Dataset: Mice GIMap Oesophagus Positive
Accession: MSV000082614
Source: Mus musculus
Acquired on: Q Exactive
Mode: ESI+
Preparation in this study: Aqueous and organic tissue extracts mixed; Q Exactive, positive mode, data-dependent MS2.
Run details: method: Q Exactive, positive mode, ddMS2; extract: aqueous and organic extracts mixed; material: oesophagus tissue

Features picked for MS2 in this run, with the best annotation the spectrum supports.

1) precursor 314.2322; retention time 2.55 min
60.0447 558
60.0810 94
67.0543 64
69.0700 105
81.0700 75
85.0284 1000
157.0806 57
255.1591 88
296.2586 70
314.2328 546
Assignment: CAR 10:1, C17H31NO4, [M+H]+; acylcarnitine by its class-specific fragments. The chain is known only by its carbons and double bonds.

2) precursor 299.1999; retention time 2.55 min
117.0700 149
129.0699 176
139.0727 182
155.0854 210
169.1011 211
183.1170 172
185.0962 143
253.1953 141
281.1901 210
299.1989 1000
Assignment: Ion formula C20H27O2+; adduct and structure open.

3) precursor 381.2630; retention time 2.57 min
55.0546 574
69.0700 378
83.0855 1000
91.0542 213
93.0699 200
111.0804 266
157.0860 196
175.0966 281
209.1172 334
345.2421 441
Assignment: Ion formula C22H37O5+; adduct and structure open. Class: Fatty Acyls.
